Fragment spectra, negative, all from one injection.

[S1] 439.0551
71.0138:25 79.9575:31 80.9652:30 96.9602:999[HO4S-] 138.9709:96[C2H3O5S-] 182.0222:31 197.0456:35 241.0023:580[C6H9O8S- (C9H10O5 lost)] 242.0051:23 439.0545:258[C15H19O13S- precursor]
C15H19O13S-; most likely C15H20O13S as [M-H]-. No structure assigned. (p = 0.99). Collision energy 27.5.
Possible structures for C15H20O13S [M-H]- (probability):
- 0.16 COc1cc(C(=O)O)cc(OC)c1OC1OC(COS(=O)(=O)O)C(O)C(O)C1O (in silico)
- 0.84 not listed

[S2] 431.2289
59.0138:999[C2H3O2-] 61.9883:48 71.0138:71[C3H3O2-] 85.0296:45[C4H5O2-] 96.9602:113 101.0246:40[C4H5O3-] 211.0401:45[C13H7O3-] 227.0350:78[C13H7O4-] 239.0349:43 241.0151:47 255.0305:113 270.0167:49 284.0326:105 285.0403:188
C21H35O9-; most likely C21H36O9 as [M-H]-. No structure assigned. (p = 0.91). Collision energy 27.5.

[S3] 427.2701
59.0138:999[C2H3O2-] 61.9884:21 91.0403:25 96.9602:33 293.2121:93[C18H29O3- (C5H10O4 lost)]
Composition C23H39O7-; not identified further. (p = 1.00). Collision energy 27.5.

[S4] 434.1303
59.0138:285[C2H3O2-] 71.0138:247[C3H3O2-] 75.0088:162[C2H3O3-] 85.0296:295[C4H5O2-] 96.9602:98 99.0089:107[C4H3O3-] 112.0406:260[C5H6NO2-] 113.0246:224[C5H5O3-] 124.0406:214[C6H6NO2-] 166.0511:279[C8H8NO3-] 184.0616:368[C8H10NO4-] 249.0614:509[C9H13O8- (C8H11NO4 lost)] 267.0720:319[C9H15O9- (C8H9NO3 lost)] 434.1302:999[C17H24NO12- precursor]
Composition C17H24NO12-; not identified further. (p = 1.00). Collision energy 27.5.

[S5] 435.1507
71.0138:67[C3H3O2-] 85.0296:204[C4H5O2-] 96.9602:410 149.0245:296[C8H5O3-] 150.0325:443[C8H6O3-•] 161.0453:47[C6H9O5-] 164.0480:180[C9H8O3-•] 165.0558:999[C9H9O3-] 166.0596:52 191.0197:62[C6H7O7-] 195.0663:332[C10H11O4-] 209.0304:69[C6H9O8-] 241.0023:129 327.1084:311[C15H19O8- (C3H8O4 lost)]
Composition C18H27O12-; not identified further. (p = 0.96). Collision energy 27.5.
Possible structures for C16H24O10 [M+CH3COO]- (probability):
- 0.18 COc1cc(C(O)C(O)CO)ccc1OC1OC(CO)C(O)C(O)C1O
- 0.08 Guaiacylglycerol 2-glucoside, COc1cc(C(O)C(CO)OC2OC(CO)C(O)C(O)C2O)ccc1O
- 0.74 not listed

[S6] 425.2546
55.0187:56[C3H3O-] 59.0137:81[C2H3O2-] 71.0139:282[C3H3O2-] 75.0088:52[C2H3O3-] 89.0245:48[C3H5O3-] 99.0089:273[C4H3O3-] 101.0246:173[C4H5O3-] 119.0350:56[C4H7O4-] 129.0193:71[C5H5O4-] 147.0301:978[C5H7O5-] 277.2172:999[C18H29O2- (C5H8O5 lost)] 278.2198:96 338.2205:69 425.2554:207[C23H37O7- precursor]
Composition C23H37O7-; not identified further. Class: Fatty Acyls. (p = 0.99). Collision energy 27.5.

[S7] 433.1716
59.0137:137[C2H3O2-] 69.0345:64[C4H5O-] 71.0138:156[C3H3O2-] 75.0088:129[C2H3O3-] 85.0295:159[C4H5O2-] 95.0139:58[C5H3O2-] 96.9602:136 99.0089:82[C4H3O3-] 113.0247:192[C5H5O3-] 139.1132:92[C9H15O-] 183.1027:135[C10H15O3-] 249.0618:193[C9H13O8- (C10H16O3 lost)] 267.0717:70[C9H15O9- (C10H14O2 lost)] 433.1714:999[C19H29O11- precursor]
Composition C19H29O11-; not identified further. (p = 1.00). Collision energy 27.5.

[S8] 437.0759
59.0137:27 71.0138:24 79.9574:43 80.9653:22 95.9524:22 96.9602:999[HO4S-] 138.9708:52[C2H3O5S-] 241.0023:179[C6H9O8S- (C10H12O4 lost)]
C16H21O12S-; most likely C16H22O12S as [M-H]-. No structure assigned. (p = 0.96). Collision energy 27.5.

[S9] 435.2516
78.9591:526[O3P-] 96.9697:55[H2O4P-] 152.9960:999[C3H6O5P-] 153.9995:22 171.0066:38[C3H8O6P-] 435.2515:82[C21H40O7P- precursor]
LPA 18:1, C21H41O7P, [M-H]- (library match). Belongs to lysophosphatidic acid. Collision energy 27.5.

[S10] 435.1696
59.0138:16 79.9574:29 95.9525:31 96.9602:578[HO4S-] 138.9711:17 150.9709:12 241.0023:28[C6H9O8S- (C13H22O lost)] 256.9964:15 419.1369:14 435.1693:999[C19H31O9S- precursor]
C19H31O9S-; most likely C19H32O9S as [M-H]-. No structure assigned. (p = 0.99). Collision energy 27.5.

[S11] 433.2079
59.0138:101[C2H3O2-] 89.0246:50[C3H5O3-] 96.9602:69 149.0457:146[C5H9O5-] 165.1285:52[C11H17O-] 183.1391:999[C11H19O2-] 184.1426:66 227.1289:50[C12H19O4-] 255.0298:54 271.0246:109 300.0276:176 301.0349:166 301.1656:428[C15H25O6- (C5H8O4 lost)] 433.2138:55
C20H33O10-; most likely C20H34O10 as [M-H]-. No structure assigned. (p = 0.96). Collision energy 27.5.

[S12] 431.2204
78.9591:506[O3P-] 96.9697:64[H2O4P-] 152.9960:999[C3H6O5P-] 171.0065:39 431.2203:67[C21H36O7P- precursor]
[M-H]- of LPA 18:3, C21H37O7P. (p = 0.97). Collision energy 27.5.

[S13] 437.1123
59.0139:37[C2H3O2-] 71.0139:25 79.9575:31 80.9651:15 85.0296:31[C4H5O2-] 96.9602:693[HO4S-] 101.0245:15 150.9706:17 241.0024:73[C6H9O8S- (C11H16O3 lost)] 437.1124:999[C17H25O11S- precursor]
C17H25O11S-; most likely C17H26O11S as [M-H]-. No structure assigned. (p = 0.91). Collision energy 27.5.

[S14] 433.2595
59.0138:64[C2H3O2-] 117.0348:147[C8H5O-] 119.0504:259[C8H7O-] 145.0297:999[C9H5O2-] 146.0331:57 151.0039:32 152.9958:27 163.0402:209[C9H7O3-] 255.0297:52 271.0245:124 287.2228:85[C16H31O4- (C9H6O2 lost)] 300.0273:194 301.0350:161 433.2601:445[C25H37O6- precursor]
C25H37O6-; most likely C25H38O6 as [M-H]-. No structure assigned. (p = 0.96). Collision energy 27.5.
Possible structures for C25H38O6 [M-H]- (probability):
- 0.04 O=C(O)CCCCCCCC(O)CCCCCCCOC(=O)C=Cc1ccc(O)cc1 (in silico)
- 0.04 O=C(O)CCCCCCCCC(O)CCCCCCOC(=O)C=Cc1ccc(O)cc1 (in silico)
- 0.03 O=C(O)CCCCCCCCC(CCCCCCO)OC(=O)C=Cc1ccc(O)cc1 (in silico)
- 0.89 not listed

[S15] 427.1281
59.0138:129[C2H3O2-] 71.0138:39 79.9575:53 89.0245:25 96.9602:999[HO4S-] 101.0246:48[C4H5O3-] 103.0038:52[C3H3O4-] 138.9708:40[C2H3O5S-] 167.1076:25 241.0025:171[C6H9O8S- (C10H18O3 lost)] 341.0837:543 342.0942:46 347.1708:34 383.0921:206
C16H27O11S-; most likely C16H28O11S as [M-H]-. No structure assigned. (p = 0.93). Collision energy 27.5.

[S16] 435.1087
93.0347:95[C6H5O-] 109.0296:183[C6H5O2-] 123.0453:156[C7H7O2-] 145.0297:103[C9H5O2-] 177.0195:252[C9H5O4-] 189.0194:534 190.0268:127[C10H6O4-•] 191.0350:118[C10H7O4-] 217.0141:354 219.0299:134[C11H7O5-] 231.0297:122[C12H7O5-] 341.0666:999[C18H13O7- (C6H6O lost)] 342.0698:113 435.1081:412[C24H19O8- precursor]
C24H19O8-; most likely C24H20O8 as [M-H]-. No structure assigned. Class: Flavonoids. (p = 1.00). Collision energy 27.5.
Possible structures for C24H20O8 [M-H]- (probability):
- 0.09 O=C1CC(c2ccc(O)cc2)c2c(O)cc3c(c2O1)CC(O)C(c1ccc(O)c(O)c1)O3 (in silico)
- 0.08 O=C1CC(c2ccc(O)cc2)c2c(cc(O)c3c2OC(c2ccc(O)c(O)c2)C(O)C3)O1
- 0.83 not listed

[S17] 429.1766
57.0345:120[C3H5O-] 59.0137:263[C2H3O2-] 71.0139:96[C3H3O2-] 75.0088:69[C2H3O3-] 85.0295:999[C4H5O2-] 96.9602:135 111.0087:46[C5H3O3-] 113.0247:76[C5H5O3-] 129.0195:134[C5H5O4-] 147.0301:132[C5H7O5-] 179.1078:119[C11H15O2-] 191.0197:416[C6H7O7-] 249.0612:92[C9H13O8- (C11H16O2 lost)] 429.1747:259[C20H29O10- precursor]
C20H29O10-; most likely C20H30O10 as [M-H]-. No structure assigned. (p = 0.97). Collision energy 27.5.

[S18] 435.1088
93.0347:98[C6H5O-] 96.9602:136 109.0296:165[C6H5O2-] 123.0454:155[C7H7O2-] 177.0195:251[C9H5O4-] 189.0195:566 190.0267:121[C10H6O4-•] 191.0352:112[C10H7O4-] 217.0142:362 219.0298:144[C11H7O5-] 231.0297:127[C12H7O5-] 341.0667:999[C18H13O7- (C6H6O lost)] 342.0709:110 435.1078:403[C24H19O8- precursor]
C24H19O8-; most likely C24H20O8 as [M-H]-. No structure assigned. Class: Flavonoids. (p = 0.99). Collision energy 27.5.
Possible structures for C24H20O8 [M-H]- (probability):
- 0.09 O=C1CC(c2ccc(O)cc2)c2c(O)cc3c(c2O1)CC(O)C(c1ccc(O)c(O)c1)O3 (in silico)
- 0.08 O=C1CC(c2ccc(O)cc2)c2c(cc(O)c3c2OC(c2ccc(O)c(O)c2)C(O)C3)O1
- 0.83 not listed

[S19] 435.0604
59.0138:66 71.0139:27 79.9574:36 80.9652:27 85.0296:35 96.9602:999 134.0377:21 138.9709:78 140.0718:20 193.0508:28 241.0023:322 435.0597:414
No annotation. Collision energy 27.5.

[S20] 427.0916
59.0138:127[C2H3O2-] 79.9575:48 80.9651:28 96.9602:999[HO4S-] 101.0245:24 103.0038:61[C3H3O4-] 138.9708:33 164.9868:26 241.0023:207[C6H9O8S- (C9H14O4 lost)] 341.0912:833[C12H21O9S- (C3H2O3 lost)] 342.0941:58 383.1015:304[C14H23O10S- (CO2 lost)] 384.1036:27 427.0911:277[C15H23O12S- precursor]
C15H23O12S-; most likely C15H24O12S as [M-H]-. No structure assigned. (p = 0.98). Collision energy 27.5.

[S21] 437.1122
59.0137:42[C2H3O2-] 71.0139:19 79.9574:43 80.9653:20 85.0296:32[C4H5O2-] 96.9602:798[HO4S-] 101.0246:18 138.9710:25 150.9710:19 193.1235:17 195.0659:18 241.0023:90[C6H9O8S- (C11H16O3 lost)] 266.0652:16 437.1122:999[C17H25O11S- precursor]
C17H25O11S-; most likely C17H26O11S as [M-H]-. No structure assigned. (p = 0.91). Collision energy 27.5.

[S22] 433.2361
78.9591:507[O3P-] 96.9697:61[H2O4P-] 152.9961:999[C3H6O5P-] 171.0066:41[C3H8O6P-] 433.2362:91[C21H38O7P- precursor]
C21H38O7P-; most likely C21H39O7P as [M-H]-. No structure assigned. Class: Glycerophospholipids. (p = 1.00). Collision energy 27.5.

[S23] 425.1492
59.0138:35 61.9883:74 79.9574:39 85.0297:36 96.9602:999[HO4S-] 98.9561:46 180.9812:22 241.0024:65[C6H9O8S- (C11H20O2 lost)] 263.0593:28 425.1516:962[C17H29O10S- precursor]
C17H29O10S-; most likely C17H30O10S as [M-H]-. No structure assigned. (p = 0.92). Collision energy 27.5.

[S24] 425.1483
59.0138:33 79.9574:105 95.9524:135 96.9602:855[HO4S-] 98.9559:27 138.9709:25 177.0410:23 225.0075:34 241.0023:73[C6H9O8S- (C11H20O2 lost)] 256.9972:52[C6H9O9S- (C11H20O lost)] 425.1489:999[C17H29O10S- precursor]
C17H29O10S-; most likely C17H30O10S as [M-H]-. No structure assigned. (p = 0.93). Collision energy 27.5.

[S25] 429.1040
59.0138:195[C2H3O2-] 71.0138:246[C3H3O2-] 75.0088:126[C2H3O3-] 85.0296:323[C4H5O2-] 87.0088:99[C3H3O3-] 89.0244:80[C3H5O3-] 96.9602:498 113.0246:352[C5H5O3-] 133.0300:80[C8H5O2-] 135.0454:248[C8H7O2-] 161.0246:296[C9H5O3-] 179.0351:115[C9H7O4-] 267.0719:999[C9H15O9- (C9H6O3 lost)] 429.1024:454[C18H21O12- precursor]
Composition C18H21O12-; not identified further. Class: Organooxygen compounds. (p = 1.00). Collision energy 27.5.

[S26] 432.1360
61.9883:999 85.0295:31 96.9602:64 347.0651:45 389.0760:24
No annotation. Collision energy 27.5.

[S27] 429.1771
57.0345:142[C3H5O-] 59.0138:142[C2H3O2-] 71.0139:44[C3H3O2-] 84.0217:23 85.0296:999[C4H5O2-] 86.0329:25 96.9602:196 103.0039:23 111.0090:45[C5H3O3-] 129.0196:108[C5H5O4-] 147.0302:145[C5H7O5-] 173.0094:24 191.0200:440[C6H7O7-] 429.1787:223[C20H29O10- precursor]
C20H29O10-; most likely C20H30O10 as [M-H]-. No structure assigned. (p = 0.97). Collision energy 27.5.

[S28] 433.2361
78.9591:685[O3P-] 96.9698:52[H2O4P-] 152.9960:999[C3H6O5P-] 153.9993:20 171.0067:31 433.2359:174[C21H38O7P- precursor]
C21H38O7P-; most likely C21H39O7P as [M-H]-. No structure assigned. Class: Glycerophospholipids. (p = 1.00). Collision energy 27.5.

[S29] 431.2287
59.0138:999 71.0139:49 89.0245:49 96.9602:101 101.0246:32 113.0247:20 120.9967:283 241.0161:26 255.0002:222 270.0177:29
Unassigned. Collision energy 27.5.

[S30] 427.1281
59.0138:30 71.0138:19 79.9575:31 80.9653:17 85.0296:22 96.9602:812[HO4S-] 138.9708:21 241.0024:49[C6H9O8S- (C10H18O3 lost)] 427.1276:999[C16H27O11S- precursor]
C16H27O11S-; most likely C16H28O11S as [M-H]-. No structure assigned. (p = 0.97). Collision energy 27.5.

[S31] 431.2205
78.9591:509[O3P-] 96.9697:60[H2O4P-] 152.9960:999[C3H6O5P-] 171.0067:42[C3H8O6P-] 431.2203:78[C21H36O7P- precursor]
[M-H]- of LPA 18:3, C21H37O7P. (p = 0.97). Collision energy 27.5.

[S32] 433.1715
59.0138:217[C2H3O2-] 69.0346:67[C4H5O-] 71.0138:141[C3H3O2-] 75.0088:145[C2H3O3-] 85.0295:239[C4H5O2-] 87.0088:80[C3H3O3-] 96.9602:136 99.0090:87[C4H3O3-] 113.0246:246[C5H5O3-] 139.1130:127[C9H15O-] 183.1026:160[C10H15O3-] 249.0613:97[C9H13O8- (C10H16O3 lost)] 267.0720:128[C9H15O9- (C10H14O2 lost)] 433.1710:999[C19H29O11- precursor]
Composition C19H29O11-; not identified further. (p = 1.00). Collision energy 27.5.

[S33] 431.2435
59.0137:55[C2H3O2-] 61.9883:27 85.0296:62[C4H5O2-] 117.0348:154[C8H5O-] 119.0504:271[C8H7O-] 145.0297:999[C9H5O2-] 146.0328:36 163.0401:177[C9H7O3-] 191.0192:26 241.0137:36 263.2012:24 270.0159:32 285.2069:76[C16H29O4- (C9H6O2 lost)] 431.2443:339[C25H35O6- precursor]
C25H35O6-; most likely C25H36O6 as [M-H]-. No structure assigned. (p = 0.97). Collision energy 27.5.

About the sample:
Species named by the depositors: Pithecellobium dulce
Mass spectrometer: Q Exactive
Data set: Reference metabolome of Pithecellobium dulce, several tissues, redundant spectra removed
